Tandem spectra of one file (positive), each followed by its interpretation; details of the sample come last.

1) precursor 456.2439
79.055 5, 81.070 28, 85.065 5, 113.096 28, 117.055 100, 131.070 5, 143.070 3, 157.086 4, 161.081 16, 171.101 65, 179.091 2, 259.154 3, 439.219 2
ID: Ion C19H38NO11+, likely [M+NH4]+ of C19H34O11; structure open. tR 8.1 min.
Annotated peaks: 171.101 C9H15O3+; 161.081 C7H13O4+; 131.070 C6H11O3+; 117.055 C5H9O3+; 113.096 C7H13O+; 85.065 C5H9O+; 81.070 C6H9+; 79.055 C6H7+

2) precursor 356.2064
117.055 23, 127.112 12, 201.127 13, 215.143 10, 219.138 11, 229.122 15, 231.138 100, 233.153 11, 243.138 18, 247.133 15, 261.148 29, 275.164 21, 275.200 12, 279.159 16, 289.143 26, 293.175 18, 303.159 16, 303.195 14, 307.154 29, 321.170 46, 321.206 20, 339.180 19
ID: Ion C18H30NO6+, likely [M+NH4]+ of C18H26O6; structure open. tR 8.2 min.
Annotated peaks: 339.180 C18H27O6+ loss of NH3; 321.170 C18H25O5+ loss of H2O + NH3; 307.154 C17H23O5+ loss of CH7NO; 303.159 C18H23O4+ loss of 2 H2O + NH3; 293.175 C17H25O4+ loss of CH5NO2; 289.143 C17H21O4+ loss of CH9NO2; 279.159 C16H23O4+ loss of C2H7NO2; 275.164 C17H23O3+ loss of CH7NO3; 261.148 C16H21O3+ loss of C2H9NO3; 247.133 C15H19O3+ loss of C3H11NO3; 243.138 C16H19O2+ loss of C2H11NO4; 233.153 C15H21O2+ loss of C3H9NO4; 231.138 C15H19O2+ loss of C3H11NO4; 229.122 C15H17O2+ loss of C3H13NO4; 219.138 C14H19O2+ loss of C4H11NO4; 215.143 C15H19O+ loss of C3H11NO5; 127.112 C8H15O+; 117.055 C5H9O3+

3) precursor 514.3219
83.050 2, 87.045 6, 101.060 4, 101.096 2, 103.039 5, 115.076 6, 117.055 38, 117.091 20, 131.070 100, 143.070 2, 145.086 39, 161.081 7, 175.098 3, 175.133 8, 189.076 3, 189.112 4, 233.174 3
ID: Ion C23H48NO11+, likely [M+NH4]+ of C23H44O11; structure open. tR 8.2 min.
Candidates for C23H44O11 [M+NH4]+, with the chance of each: C=COCCOCCOCCOCCOCCOCCOCCOCCOCCC(=O)OCC: 0.17; C=CCOCCOCCOCCOCCOCCOCCOCCOCCOCCC(=O)OC: 0.04; none of these: 0.79
Annotated peaks: 189.112 C9H17O4+; 175.133 C9H19O3+; 161.081 C7H13O4+; 145.086 C7H13O3+; 131.070 C6H11O3+; 117.091 C6H13O2+; 117.055 C5H9O3+; 115.076 C6H11O2+; 103.039 C4H7O3+; 87.045 C4H7O2+

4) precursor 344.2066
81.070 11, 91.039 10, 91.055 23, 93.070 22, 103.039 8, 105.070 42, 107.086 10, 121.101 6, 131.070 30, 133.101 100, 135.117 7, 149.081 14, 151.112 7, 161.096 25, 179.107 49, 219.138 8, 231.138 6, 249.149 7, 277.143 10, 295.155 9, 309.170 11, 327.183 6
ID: Ion C17H30NO6+, likely [M+NH4]+ of C17H26O6; structure open. tR 8.2 min.
Annotated peaks: 309.170 C17H25O5+ loss of H2O + NH3; 295.155 C16H23O5+ loss of CH7NO; 277.143 C16H21O4+ loss of CH9NO2; 249.149 C15H21O3+ loss of C2H9NO3; 231.138 C15H19O2+ loss of C2H11NO4; 219.138 C14H19O2+ loss of C3H11NO4; 179.107 C11H15O2+ loss of C6H15NO4; 161.096 C11H13O+ loss of C6H17NO5; 151.112 C10H15O+ loss of C7H15NO5; 149.081 C6H13O4+ loss of C11H17NO2; 135.117 C10H15+; 133.101 C10H13+; 131.070 C6H11O3+; 121.101 C9H13+; 107.086 C8H11+; 105.070 C8H9+; 103.039 C4H7O3+; 93.070 C7H9+; 91.055 C7H7+; 91.039 C3H7O3+; 81.070 C6H9+

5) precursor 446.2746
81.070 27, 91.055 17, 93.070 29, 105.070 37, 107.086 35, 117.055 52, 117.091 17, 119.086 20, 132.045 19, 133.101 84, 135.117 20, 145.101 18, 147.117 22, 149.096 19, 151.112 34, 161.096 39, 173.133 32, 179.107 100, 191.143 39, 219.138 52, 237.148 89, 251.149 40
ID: Composition C22H40NO8+; not identified further. tR 8.2 min.
Annotated peaks: 251.149 C11H23O6+ loss of C11H17NO2; 237.148 C14H21O3+; 219.138 C14H19O2+; 191.143 C13H19O+; 179.107 C11H15O2+; 173.133 C13H17+; 161.096 C11H13O+; 151.112 C10H15O+; 149.096 C10H13O+; 147.117 C11H15+; 145.101 C11H13+; 135.117 C10H15+; 133.101 C10H13+; 119.086 C9H11+; 117.091 C6H13O2+; 117.055 C5H9O3+; 107.086 C8H11+; 105.070 C8H9+; 93.070 C7H9+; 91.055 C7H7+; 81.070 C6H9+

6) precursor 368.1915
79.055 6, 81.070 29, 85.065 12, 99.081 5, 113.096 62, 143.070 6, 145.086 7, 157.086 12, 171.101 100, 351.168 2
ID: Ion C15H30NO9+, likely [M+NH4]+ of C15H26O9; structure open. tR 8.2 min.
Candidates for C15H26O9 [M+NH4]+, with the chance of each: 2,2-bis(ethoxycarbonyloxymethyl)butyl ethyl carbonate, CCOC(=O)OCC(CC)(COC(=O)OCC)COC(=O)OCC: 0.15; none of these: 0.85
Annotated peaks: 171.101 C9H15O3+ loss of C6H15NO6; 157.086 C8H13O3+; 145.086 C7H13O3+; 143.070 C7H11O3+; 113.096 C7H13O+; 99.081 C6H11O+; 85.065 C5H9O+; 81.070 C6H9+; 79.055 C6H7+

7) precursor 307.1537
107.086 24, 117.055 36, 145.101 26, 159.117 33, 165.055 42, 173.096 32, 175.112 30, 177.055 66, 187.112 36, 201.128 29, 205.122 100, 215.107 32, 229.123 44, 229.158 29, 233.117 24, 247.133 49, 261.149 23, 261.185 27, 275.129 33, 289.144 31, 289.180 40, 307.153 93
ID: Composition C17H23O5+; not identified further. tR 8.3 min.
Annotated peaks: 307.153 C17H23O5+ precursor; 289.144 C17H21O4+ loss of H2O; 275.129 C16H19O4+ loss of CH4O; 261.149 C16H21O3+ loss of CH2O2; 247.133 C15H19O3+ loss of C2H4O2; 233.117 C14H17O3+ loss of C3H6O2; 229.158 C16H21O+ loss of CH2O4; 229.123 C15H17O2+ loss of C2H6O3; 215.107 C14H15O2+ loss of C3H8O3; 205.122 C13H17O2+ loss of C4H6O3; 201.128 C14H17O+ loss of C3H6O4; 187.112 C13H15O+ loss of C4H8O4; 177.055 C10H9O3+ loss of C7H14O2; 175.112 C12H15O+ loss of C5H8O4; 173.096 C12H13O+ loss of C5H10O4; 165.055 C9H9O3+ loss of C8H14O2; 159.117 C12H15+ loss of C5H8O5; 145.101 C11H13+ loss of C6H10O5; 117.055 C5H9O3+ loss of C12H14O2; 107.086 C8H11+

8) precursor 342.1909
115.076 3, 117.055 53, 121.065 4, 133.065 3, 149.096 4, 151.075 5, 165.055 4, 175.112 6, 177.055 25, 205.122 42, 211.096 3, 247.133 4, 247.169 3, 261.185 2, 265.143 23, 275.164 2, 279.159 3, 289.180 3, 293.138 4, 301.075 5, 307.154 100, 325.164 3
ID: Ion C17H28NO6+, likely [M+NH4]+ of C17H24O6; structure open. tR 8.3 min.
Annotated peaks: 307.154 C17H23O5+ loss of H2O + NH3; 265.143 C15H21O4+ loss of C2H7NO2; 205.122 C13H17O2+ loss of C4H11NO4; 177.055 C10H9O3+ loss of C7H19NO3; 175.112 C12H15O+ loss of C5H13NO5; 165.055 C9H9O3+ loss of C8H19NO3; 151.075 C9H11O2+ loss of C8H17NO4; 149.096 C10H13O+ loss of C7H15NO5; 117.055 C5H9O3+

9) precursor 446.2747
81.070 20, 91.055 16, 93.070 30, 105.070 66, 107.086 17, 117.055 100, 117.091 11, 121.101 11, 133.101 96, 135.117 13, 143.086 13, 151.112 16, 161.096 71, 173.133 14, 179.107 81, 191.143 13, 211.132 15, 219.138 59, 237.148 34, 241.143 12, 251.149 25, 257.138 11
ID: Composition C22H40NO8+; not identified further. tR 8.3 min.
Annotated peaks: 257.138 C13H21O5+ loss of C9H19NO3; 251.149 C11H23O6+ loss of C11H17NO2; 241.143 C13H21O4+; 237.148 C14H21O3+; 219.138 C14H19O2+; 211.132 C12H19O3+; 191.143 C13H19O+; 179.107 C11H15O2+; 173.133 C13H17+; 161.096 C11H13O+; 151.112 C10H15O+; 143.086 C11H11+; 135.117 C10H15+; 133.101 C10H13+; 121.101 C9H13+; 117.091 C6H13O2+; 117.055 C5H9O3+; 107.086 C8H11+; 105.070 C8H9+; 93.070 C7H9+; 91.055 C7H7+; 81.070 C6H9+

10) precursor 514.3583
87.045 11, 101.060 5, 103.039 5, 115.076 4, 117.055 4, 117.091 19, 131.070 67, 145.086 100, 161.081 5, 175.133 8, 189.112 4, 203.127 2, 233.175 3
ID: Ion C24H52NO10+, likely [M+NH4]+ of C24H48O10; structure open. tR 8.4 min.
Annotated peaks: 175.133 C9H19O3+; 161.081 C7H13O4+; 145.086 C7H13O3+; 131.070 C6H11O3+; 117.091 C6H13O2+; 117.055 C5H9O3+; 103.039 C4H7O3+; 101.060 C5H9O2+; 87.045 C4H7O2+

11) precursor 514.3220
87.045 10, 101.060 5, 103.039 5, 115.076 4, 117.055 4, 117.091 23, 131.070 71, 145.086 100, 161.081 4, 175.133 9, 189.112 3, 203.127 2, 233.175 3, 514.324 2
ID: Ion C23H48NO11+, likely [M+NH4]+ of C23H44O11; structure open. tR 8.4 min.
Candidates for C23H44O11 [M+NH4]+, with the chance of each: C=COCCOCCOCCOCCOCCOCCOCCOCCOCCC(=O)OCC: 0.17; C=CCOCCOCCOCCOCCOCCOCCOCCOCCOCCC(=O)OC: 0.04; none of these: 0.79
Annotated peaks: 514.324 C23H48NO11+ precursor; 175.133 C9H19O3+; 145.086 C7H13O3+; 131.070 C6H11O3+; 117.091 C6H13O2+; 117.055 C5H9O3+; 103.039 C4H7O3+; 101.060 C5H9O2+; 87.045 C4H7O2+

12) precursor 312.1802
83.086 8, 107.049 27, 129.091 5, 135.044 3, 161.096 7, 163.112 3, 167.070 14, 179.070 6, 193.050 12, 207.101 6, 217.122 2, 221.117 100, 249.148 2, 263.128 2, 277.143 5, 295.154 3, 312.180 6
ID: Composition C16H26NO5+; not identified further. Class: Benzene and substituted derivatives. tR 8.4 min.
Annotated peaks: 312.180 C16H26NO5+ precursor; 277.143 C16H21O4+ loss of H2O + NH3; 221.117 C13H17O3+ loss of C3H9NO2; 207.101 C12H15O3+ loss of C4H11NO2; 179.070 C10H11O3+ loss of C6H15NO2; 167.070 C9H11O3+ loss of C7H15NO2; 161.096 C11H13O+ loss of C5H13NO4; 129.091 C7H13O2+ loss of C9H13NO3; 107.049 C7H7O+; 83.086 C6H11+

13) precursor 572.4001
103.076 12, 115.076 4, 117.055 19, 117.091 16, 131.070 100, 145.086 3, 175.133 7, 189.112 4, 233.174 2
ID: Ion C27H58NO11+, likely [M+NH4]+ of C27H54O11; structure open. Class: Organooxygen compounds. tR 8.4 min.
Candidates for C27H54O11 [M+NH4]+, with the chance of each: CC(O)COC(C)COC(C)COC(C)COC(C)COC(C)COC(C)COC(C)COC(C)C(=O)O (in silico): 0.21; CC(O)COC(C)COC(C)COC(C)C(=O)OC(C)COC(C)COC(C)COC(C)COC(C)CO: 0.06; CC(O)COC(C)COC(C)COC(C)COC(C)COC(C)COC(C)COC(C)COCCC(=O)O: 0.04; none of these: 0.69
Annotated peaks: 189.112 C9H17O4+; 175.133 C9H19O3+; 131.070 C6H11O3+; 117.091 C6H13O2+; 117.055 C5H9O3+; 115.076 C6H11O2+; 103.076 C5H11O2+

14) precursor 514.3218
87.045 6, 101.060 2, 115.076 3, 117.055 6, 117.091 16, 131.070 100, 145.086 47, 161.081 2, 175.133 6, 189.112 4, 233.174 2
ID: Ion C23H48NO11+, likely [M+NH4]+ of C23H44O11; structure open. tR 8.5 min.
Candidates for C23H44O11 [M+NH4]+, with the chance of each: C=COCCOCCOCCOCCOCCOCCOCCOCCOCCC(=O)OCC: 0.17; C=CCOCCOCCOCCOCCOCCOCCOCCOCCOCCC(=O)OC: 0.04; none of these: 0.79
Annotated peaks: 175.133 C9H19O3+; 145.086 C7H13O3+; 131.070 C6H11O3+; 117.091 C6H13O2+; 117.055 C5H9O3+; 87.045 C4H7O2+

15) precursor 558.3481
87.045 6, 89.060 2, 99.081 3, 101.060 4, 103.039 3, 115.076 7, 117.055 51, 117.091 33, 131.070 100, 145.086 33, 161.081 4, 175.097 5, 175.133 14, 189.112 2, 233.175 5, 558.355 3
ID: Ion C25H52NO12+, likely [M+NH4]+ of C25H48O12; structure open. Class: Carboxylic acids and derivatives. tR 8.5 min.
Annotated peaks: 558.355 C25H52NO12+ precursor; 233.175 C12H25O4+; 175.133 C9H19O3+; 175.097 C8H15O4+; 145.086 C7H13O3+; 131.070 C6H11O3+; 117.091 C6H13O2+; 117.055 C5H9O3+; 115.076 C6H11O2+; 101.060 C5H9O2+; 87.045 C4H7O2+

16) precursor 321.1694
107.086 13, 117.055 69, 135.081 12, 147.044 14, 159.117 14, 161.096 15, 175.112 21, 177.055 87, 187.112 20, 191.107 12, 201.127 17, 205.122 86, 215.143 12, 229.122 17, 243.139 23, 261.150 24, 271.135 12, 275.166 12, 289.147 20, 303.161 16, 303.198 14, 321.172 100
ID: No annotation. tR 8.5 min.

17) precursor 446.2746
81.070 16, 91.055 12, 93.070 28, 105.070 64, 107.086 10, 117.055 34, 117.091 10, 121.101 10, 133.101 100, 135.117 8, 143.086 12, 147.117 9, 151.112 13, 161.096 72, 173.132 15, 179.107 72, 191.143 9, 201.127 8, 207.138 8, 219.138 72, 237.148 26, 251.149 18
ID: Composition C22H40NO8+; not identified further. tR 8.6 min.
Annotated peaks: 251.149 C11H23O6+ loss of C11H17NO2; 237.148 C14H21O3+; 219.138 C14H19O2+; 207.138 C13H19O2+; 201.127 C14H17O+; 191.143 C13H19O+; 179.107 C11H15O2+; 173.132 C13H17+; 161.096 C11H13O+; 151.112 C10H15O+; 147.117 C11H15+; 143.086 C11H11+; 135.117 C10H15+; 133.101 C10H13+; 121.101 C9H13+; 117.091 C6H13O2+; 117.055 C5H9O3+; 107.086 C8H11+; 105.070 C8H9+; 93.070 C7H9+; 91.055 C7H7+; 81.070 C6H9+

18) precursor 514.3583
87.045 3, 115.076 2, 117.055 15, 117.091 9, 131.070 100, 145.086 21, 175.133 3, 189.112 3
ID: Ion C24H52NO10+, likely [M+NH4]+ of C24H48O10; structure open. Class: Organooxygen compounds. tR 8.6 min.
Candidates for C24H48O10 [M+NH4]+, with the chance of each: CC(O)COC(C)COC(C)COC(C)COC(C)COC(C)COC(C)COC(C)C(=O)O (in silico): 0.13; CC(O)COC(C)COC(C)COC(C)COC(C)COC(C)COC(C)COCCC(=O)O: 0.10; CC(O)COC(C)COC(C)COC(C)C(=O)OC(C)COC(C)COC(C)COC(C)CO: 0.04; none of these: 0.73
Annotated peaks: 145.086 C7H13O3+; 131.070 C6H11O3+; 117.091 C6H13O2+; 117.055 C5H9O3+

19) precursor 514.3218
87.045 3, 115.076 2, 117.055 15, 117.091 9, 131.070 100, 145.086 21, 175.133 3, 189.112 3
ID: Ion C23H48NO11+, likely [M+NH4]+ of C23H44O11; structure open. tR 8.6 min.
Candidates for C23H44O11 [M+NH4]+, with the chance of each: C=COCCOCCOCCOCCOCCOCCOCCOCCOCCC(=O)OCC: 0.17; C=CCOCCOCCOCCOCCOCCOCCOCCOCCOCCC(=O)OC: 0.04; none of these: 0.79
Annotated peaks: 145.086 C7H13O3+; 131.070 C6H11O3+; 117.091 C6H13O2+; 117.055 C5H9O3+

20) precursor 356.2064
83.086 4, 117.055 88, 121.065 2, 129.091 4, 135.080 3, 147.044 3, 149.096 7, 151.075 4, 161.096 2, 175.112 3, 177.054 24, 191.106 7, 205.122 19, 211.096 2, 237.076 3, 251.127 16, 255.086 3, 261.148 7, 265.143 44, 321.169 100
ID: Ion C18H30NO6+, likely [M+NH4]+ of C18H26O6; structure open. tR 8.6 min.
Annotated peaks: 321.169 C18H25O5+ loss of H2O + NH3; 265.143 C15H21O4+ loss of C3H9NO2; 261.148 C16H21O3+ loss of C2H9NO3; 251.127 C14H19O4+ loss of C4H11NO2; 205.122 C13H17O2+ loss of C5H13NO4; 191.106 C12H15O2+ loss of C6H15NO4; 177.054 C10H9O3+ loss of C8H21NO3; 149.096 C10H13O+; 129.091 C7H13O2+; 117.055 C5H9O3+

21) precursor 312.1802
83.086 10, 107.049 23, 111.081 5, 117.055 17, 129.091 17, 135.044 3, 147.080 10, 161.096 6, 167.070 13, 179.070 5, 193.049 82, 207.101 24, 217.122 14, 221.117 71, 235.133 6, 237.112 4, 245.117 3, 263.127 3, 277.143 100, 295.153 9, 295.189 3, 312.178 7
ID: Composition C16H26NO5+; not identified further. tR 8.6 min.
Annotated peaks: 312.178 C16H26NO5+ precursor; 295.153 C16H23O5+ loss of NH3; 277.143 C16H21O4+ loss of H2O + NH3; 235.133 C14H19O3+ loss of C2H7NO2; 221.117 C13H17O3+ loss of C3H9NO2; 217.122 C14H17O2+ loss of C2H9NO3; 207.101 C12H15O3+ loss of C4H11NO2; 179.070 C10H11O3+ loss of C6H15NO2; 167.070 C9H11O3+ loss of C7H15NO2; 161.096 C11H13O+ loss of C5H13NO4; 147.080 C10H11O+ loss of C6H15NO4; 129.091 C7H13O2+ loss of C9H13NO3; 117.055 C5H9O3+ loss of C11H17NO2; 111.081 C7H11O+; 107.049 C7H7O+; 83.086 C6H11+

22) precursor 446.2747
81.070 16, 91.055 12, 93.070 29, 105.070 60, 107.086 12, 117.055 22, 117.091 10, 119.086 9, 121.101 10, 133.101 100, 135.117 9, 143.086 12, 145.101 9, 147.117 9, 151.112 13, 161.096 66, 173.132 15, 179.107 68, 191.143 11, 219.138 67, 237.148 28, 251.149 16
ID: Composition C22H40NO8+; not identified further. tR 8.6 min.
Annotated peaks: 251.149 C11H23O6+ loss of C11H17NO2; 237.148 C14H21O3+; 219.138 C14H19O2+; 191.143 C13H19O+; 179.107 C11H15O2+; 173.132 C13H17+; 161.096 C11H13O+; 151.112 C10H15O+; 147.117 C11H15+; 145.101 C11H13+; 143.086 C11H11+; 135.117 C10H15+; 133.101 C10H13+; 121.101 C9H13+; 119.086 C9H11+; 117.091 C6H13O2+; 117.055 C5H9O3+; 107.086 C8H11+; 105.070 C8H9+; 93.070 C7H9+; 91.055 C7H7+; 81.070 C6H9+

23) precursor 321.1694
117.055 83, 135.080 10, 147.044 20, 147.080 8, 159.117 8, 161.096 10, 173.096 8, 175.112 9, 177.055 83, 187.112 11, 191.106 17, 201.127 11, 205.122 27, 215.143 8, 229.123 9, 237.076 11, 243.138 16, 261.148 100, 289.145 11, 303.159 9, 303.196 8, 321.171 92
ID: Composition C18H25O5+; not identified further. tR 8.7 min.
Annotated peaks: 321.171 C18H25O5+ precursor; 303.159 C18H23O4+ loss of H2O; 289.145 C17H21O4+ loss of CH4O; 261.148 C16H21O3+ loss of C2H4O2; 243.138 C16H19O2+ loss of C2H6O3; 237.076 C12H13O5+ loss of C6H12; 229.123 C15H17O2+ loss of C3H8O3; 215.143 C15H19O+ loss of C3H6O4; 205.122 C13H17O2+ loss of C5H8O3; 201.127 C14H17O+ loss of C4H8O4; 191.106 C12H15O2+ loss of C6H10O3; 187.112 C13H15O+ loss of C5H10O4; 177.055 C10H9O3+ loss of C8H16O2; 175.112 C12H15O+ loss of C6H10O4; 173.096 C12H13O+ loss of C6H12O4; 161.096 C11H13O+ loss of C7H12O4; 159.117 C12H15+ loss of C6H10O5; 147.080 C10H11O+ loss of C8H14O4; 147.044 C9H7O2+ loss of C9H18O3; 135.080 C9H11O+ loss of C9H14O4; 117.055 C5H9O3+

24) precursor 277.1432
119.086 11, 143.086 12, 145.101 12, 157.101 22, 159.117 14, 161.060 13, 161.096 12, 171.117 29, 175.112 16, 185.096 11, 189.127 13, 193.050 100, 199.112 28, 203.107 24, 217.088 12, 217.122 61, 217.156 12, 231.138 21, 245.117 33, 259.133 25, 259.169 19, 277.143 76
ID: Composition C16H21O4+; not identified further. tR 8.7 min.
Annotated peaks: 277.143 C16H21O4+ precursor; 259.133 C16H19O3+ loss of H2O; 245.117 C15H17O3+ loss of CH4O; 231.138 C15H19O2+ loss of CH2O2; 217.122 C14H17O2+ loss of C2H4O2; 203.107 C13H15O2+ loss of C3H6O2; 199.112 C14H15O+ loss of C2H6O3; 193.050 C10H9O4+ loss of C6H12; 189.127 C13H17O+ loss of C3H4O3; 185.096 C13H13O+ loss of C3H8O3; 175.112 C12H15O+ loss of C4H6O3; 171.117 C13H15+ loss of C3H6O4; 161.096 C11H13O+ loss of C5H8O3; 161.060 C10H9O2+ loss of C6H12O2; 159.117 C12H15+ loss of C4H6O4; 157.101 C12H13+ loss of C4H8O4; 145.101 C11H13+ loss of C5H8O4; 143.086 C11H11+ loss of C5H10O4; 119.086 C9H11+ loss of C7H10O4

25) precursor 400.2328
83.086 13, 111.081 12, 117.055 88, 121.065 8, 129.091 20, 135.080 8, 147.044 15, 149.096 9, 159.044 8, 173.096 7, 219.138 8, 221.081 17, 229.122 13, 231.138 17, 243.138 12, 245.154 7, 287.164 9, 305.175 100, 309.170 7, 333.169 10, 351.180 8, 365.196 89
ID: Ion C20H34NO7+, likely [M+NH4]+ of C20H30O7; structure open. tR 8.7 min.
Annotated peaks: 365.196 C20H29O6+ loss of H2O + NH3; 351.180 C19H27O6+ loss of CH7NO; 333.169 C19H25O5+ loss of CH9NO2; 309.170 C17H25O5+ loss of C3H9NO2; 305.175 C18H25O4+ loss of C2H9NO3; 287.164 C18H23O3+ loss of C2H11NO4; 219.138 C14H19O2+ loss of C6H15NO5; 173.096 C12H13O+; 159.044 C10H7O2+; 149.096 C10H13O+; 147.044 C9H7O2+; 135.080 C9H11O+; 129.091 C7H13O2+; 121.065 C8H9O+; 117.055 C5H9O3+; 111.081 C7H11O+; 83.086 C6H11+

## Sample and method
Source given for the study: environmental samples
Acquired on: Q Exactive
Preparation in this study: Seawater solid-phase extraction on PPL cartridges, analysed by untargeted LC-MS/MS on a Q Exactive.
Material: coastal sea water DOM
Extract: PPL solid-phase extraction
Title: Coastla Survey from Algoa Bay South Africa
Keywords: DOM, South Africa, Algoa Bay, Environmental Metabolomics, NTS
